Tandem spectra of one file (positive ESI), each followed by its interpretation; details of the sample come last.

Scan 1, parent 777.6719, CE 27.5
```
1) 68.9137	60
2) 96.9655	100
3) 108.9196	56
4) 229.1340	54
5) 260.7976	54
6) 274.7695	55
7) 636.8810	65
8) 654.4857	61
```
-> Unassigned. Retention 21.6 min.

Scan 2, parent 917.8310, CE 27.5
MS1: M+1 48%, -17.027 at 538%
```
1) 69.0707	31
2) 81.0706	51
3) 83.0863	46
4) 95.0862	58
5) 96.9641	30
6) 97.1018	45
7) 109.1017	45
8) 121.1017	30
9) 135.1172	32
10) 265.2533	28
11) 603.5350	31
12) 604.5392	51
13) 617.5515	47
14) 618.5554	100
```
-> Ion formula C57H109N2O6+; adduct and structure open. Another ion of the same compound would help confirm this. Retention 21.6 min.
Assigned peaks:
- m/z 69.0707 C5H9+
- m/z 81.0706 C6H9+
- m/z 83.0863 C6H11+
- m/z 95.0862 C7H11+
- m/z 97.1018 C7H13+
- m/z 109.1017 C8H13+
- m/z 265.2533 C18H33O+
- m/z 603.5350 C34H71N2O6+

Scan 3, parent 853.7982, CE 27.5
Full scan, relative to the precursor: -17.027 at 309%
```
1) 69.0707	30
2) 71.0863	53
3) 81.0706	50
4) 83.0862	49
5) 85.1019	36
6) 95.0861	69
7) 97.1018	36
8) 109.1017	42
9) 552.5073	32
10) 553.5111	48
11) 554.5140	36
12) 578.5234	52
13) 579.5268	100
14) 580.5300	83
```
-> Ion formula C52H105N2O6+; adduct and structure open. Another ion of the same compound would help confirm this. Retention 21.6 min.
Assigned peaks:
- m/z 69.0707 C5H9+
- m/z 71.0863 C5H11+
- m/z 81.0706 C6H9+
- m/z 83.0862 C6H11+
- m/z 85.1019 C6H13+
- m/z 95.0861 C7H11+
- m/z 97.1018 C7H13+
- m/z 109.1017 C8H13+

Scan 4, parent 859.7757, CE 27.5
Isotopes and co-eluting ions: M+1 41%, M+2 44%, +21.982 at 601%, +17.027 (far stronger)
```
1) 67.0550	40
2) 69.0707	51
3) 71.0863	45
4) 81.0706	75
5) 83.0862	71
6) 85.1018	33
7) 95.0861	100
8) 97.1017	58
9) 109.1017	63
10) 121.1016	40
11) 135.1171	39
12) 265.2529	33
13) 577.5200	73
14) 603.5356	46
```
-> Likely formula C55H102O6 ([M+H]+, ion C55H103O6+). Retention 21.6 min.
Assigned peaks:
- m/z 67.0550 C5H7+
- m/z 69.0707 C5H9+
- m/z 71.0863 C5H11+
- m/z 81.0706 C6H9+
- m/z 83.0862 C6H11+
- m/z 85.1018 C6H13+
- m/z 95.0861 C7H11+
- m/z 97.1017 C7H13+
- m/z 109.1017 C8H13+
- m/z 577.5200 C37H69O4+
- m/z 603.5356 C39H71O4+

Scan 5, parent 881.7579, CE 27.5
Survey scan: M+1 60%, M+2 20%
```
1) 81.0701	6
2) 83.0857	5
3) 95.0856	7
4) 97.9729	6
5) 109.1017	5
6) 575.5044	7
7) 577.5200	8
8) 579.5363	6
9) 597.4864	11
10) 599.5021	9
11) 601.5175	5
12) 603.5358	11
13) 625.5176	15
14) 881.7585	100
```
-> Likely formula C55H102O6 ([M+Na]+, ion C55H102NaO6+). Likely class: Glycerolipids. Retention 22.0 min.
Assigned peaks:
- m/z 81.0701 C6H9+
- m/z 83.0857 C6H11+
- m/z 95.0856 C7H11+
- m/z 109.1017 C8H13+
- m/z 597.4864 C37H66NaO4+
- m/z 599.5021 C37H68NaO4+
- m/z 601.5175 C37H70NaO4+
- m/z 625.5176 C39H70NaO4+
- m/z 881.7585 C55H102NaO6+ precursor

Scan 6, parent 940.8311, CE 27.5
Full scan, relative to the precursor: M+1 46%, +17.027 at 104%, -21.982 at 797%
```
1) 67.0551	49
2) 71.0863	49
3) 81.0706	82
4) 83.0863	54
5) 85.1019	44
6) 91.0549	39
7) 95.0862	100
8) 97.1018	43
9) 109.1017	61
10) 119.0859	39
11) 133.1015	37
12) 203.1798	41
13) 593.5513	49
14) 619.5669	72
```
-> Likely formula C60H106O6 ([M+NH4]+, ion C60H110NO6+). Retention 22.1 min.
Assigned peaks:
- m/z 67.0551 C5H7+
- m/z 71.0863 C5H11+
- m/z 81.0706 C6H9+
- m/z 83.0863 C6H11+
- m/z 85.1019 C6H13+
- m/z 91.0549 C7H7+
- m/z 95.0862 C7H11+
- m/z 97.1018 C7H13+
- m/z 109.1017 C8H13+
- m/z 119.0859 C9H11+
- m/z 133.1015 C10H13+
- m/z 203.1798 C15H23+
- m/z 593.5513 C38H73O4+
- m/z 619.5669 C40H75O4+

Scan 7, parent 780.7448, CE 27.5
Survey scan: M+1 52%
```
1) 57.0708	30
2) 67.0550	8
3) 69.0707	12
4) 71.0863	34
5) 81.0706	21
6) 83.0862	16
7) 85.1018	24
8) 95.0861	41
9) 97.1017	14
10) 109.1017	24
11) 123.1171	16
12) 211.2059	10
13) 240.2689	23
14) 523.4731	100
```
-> Ion formula C49H98NO5+; adduct and structure open. Likely class: Glycerolipids. Retention 22.1 min.
Assigned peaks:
- m/z 57.0708 C4H9+
- m/z 67.0550 C5H7+
- m/z 69.0707 C5H9+
- m/z 71.0863 C5H11+
- m/z 81.0706 C6H9+
- m/z 83.0862 C6H11+
- m/z 85.1018 C6H13+
- m/z 95.0861 C7H11+
- m/z 97.1017 C7H13+
- m/z 109.1017 C8H13+
- m/z 211.2059 C14H27O+
- m/z 240.2689 C16H34N+
- m/z 523.4731 C33H63O4+

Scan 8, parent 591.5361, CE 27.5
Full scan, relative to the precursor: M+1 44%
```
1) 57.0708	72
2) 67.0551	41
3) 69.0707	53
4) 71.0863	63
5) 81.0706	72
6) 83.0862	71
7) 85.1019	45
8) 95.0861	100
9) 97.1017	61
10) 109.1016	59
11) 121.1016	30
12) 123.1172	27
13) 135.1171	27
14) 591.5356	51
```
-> Ion formula C38H71O4+; adduct and structure open. Retention 22.1 min.
Assigned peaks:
- m/z 57.0708 C4H9+
- m/z 67.0551 C5H7+
- m/z 69.0707 C5H9+
- m/z 71.0863 C5H11+
- m/z 81.0706 C6H9+
- m/z 83.0862 C6H11+
- m/z 85.1019 C6H13+
- m/z 95.0861 C7H11+
- m/z 97.1017 C7H13+
- m/z 109.1016 C8H13+
- m/z 591.5356 C38H71O4+ precursor

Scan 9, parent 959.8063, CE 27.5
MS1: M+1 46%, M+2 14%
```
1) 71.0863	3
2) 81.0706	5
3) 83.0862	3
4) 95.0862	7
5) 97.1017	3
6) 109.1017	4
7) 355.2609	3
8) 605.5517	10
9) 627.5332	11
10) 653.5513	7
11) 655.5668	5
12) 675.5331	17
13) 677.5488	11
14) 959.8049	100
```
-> Ion formula probably C61H108NaO6+. Retention 22.1 min.
Assigned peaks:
- m/z 71.0863 C5H11+
- m/z 81.0706 C6H9+
- m/z 83.0862 C6H11+
- m/z 95.0862 C7H11+
- m/z 97.1017 C7H13+
- m/z 109.1017 C8H13+
- m/z 627.5332 C39H72NaO4+
- m/z 675.5331 C43H72NaO4+
- m/z 677.5488 C43H74NaO4+
- m/z 959.8049 C61H108NaO6+ precursor

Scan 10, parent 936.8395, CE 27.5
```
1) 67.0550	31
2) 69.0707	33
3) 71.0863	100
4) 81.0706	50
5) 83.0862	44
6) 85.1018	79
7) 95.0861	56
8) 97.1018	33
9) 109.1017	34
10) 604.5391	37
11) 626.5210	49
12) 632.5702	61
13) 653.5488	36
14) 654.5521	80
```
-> Ion formula C61H110NO5+; adduct and structure open. Another ion of the same compound would help confirm this. Retention 22.5 min.
Assigned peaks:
- m/z 67.0550 C5H7+
- m/z 69.0707 C5H9+
- m/z 71.0863 C5H11+
- m/z 81.0706 C6H9+
- m/z 83.0862 C6H11+
- m/z 85.1018 C6H13+
- m/z 95.0861 C7H11+
- m/z 97.1018 C7H13+
- m/z 109.1017 C8H13+

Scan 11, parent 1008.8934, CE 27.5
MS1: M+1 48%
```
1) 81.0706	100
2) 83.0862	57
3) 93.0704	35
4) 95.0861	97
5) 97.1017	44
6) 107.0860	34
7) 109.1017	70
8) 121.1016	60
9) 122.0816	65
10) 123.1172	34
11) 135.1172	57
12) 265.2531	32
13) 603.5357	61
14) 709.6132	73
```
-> Ion formula C65H118NO6+; adduct and structure open. Retention 22.6 min.
Assigned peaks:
- m/z 81.0706 C6H9+
- m/z 83.0862 C6H11+
- m/z 93.0704 C7H9+
- m/z 95.0861 C7H11+
- m/z 97.1017 C7H13+
- m/z 107.0860 C8H11+
- m/z 109.1017 C8H13+
- m/z 265.2531 C18H33O+
- m/z 603.5357 C39H71O4+

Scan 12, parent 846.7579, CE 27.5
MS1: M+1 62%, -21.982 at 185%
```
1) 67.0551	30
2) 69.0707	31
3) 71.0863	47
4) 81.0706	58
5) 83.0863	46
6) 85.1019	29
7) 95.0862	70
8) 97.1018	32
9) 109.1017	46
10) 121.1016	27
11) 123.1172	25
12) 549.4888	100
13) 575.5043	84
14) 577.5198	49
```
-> Ion formula probably C53H100NO6+. Retention 23.0 min.
Assigned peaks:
- m/z 67.0551 C5H7+
- m/z 69.0707 C5H9+
- m/z 71.0863 C5H11+
- m/z 81.0706 C6H9+
- m/z 83.0863 C6H11+
- m/z 85.1019 C6H13+
- m/z 95.0862 C7H11+
- m/z 97.1018 C7H13+
- m/z 109.1017 C8H13+
- m/z 549.4888 C35H65O4+
- m/z 575.5043 C37H67O4+
- m/z 577.5198 C37H69O4+

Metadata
Source: Homo sapiens
MS platform: Thermo Q Exactive Orbitrap
Preparation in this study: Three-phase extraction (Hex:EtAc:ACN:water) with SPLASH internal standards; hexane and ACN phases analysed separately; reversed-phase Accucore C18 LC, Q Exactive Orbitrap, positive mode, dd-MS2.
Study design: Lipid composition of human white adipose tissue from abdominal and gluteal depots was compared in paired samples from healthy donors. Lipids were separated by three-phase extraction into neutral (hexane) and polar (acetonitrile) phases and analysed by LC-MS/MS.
Run details: clinical group: healthy; material: adipose tissue; extract: hexane phase (neutral lipids); chromatography: Reversed phase; Thermo Accucore C18 (150 x 2.1mm,2.6um)
Study: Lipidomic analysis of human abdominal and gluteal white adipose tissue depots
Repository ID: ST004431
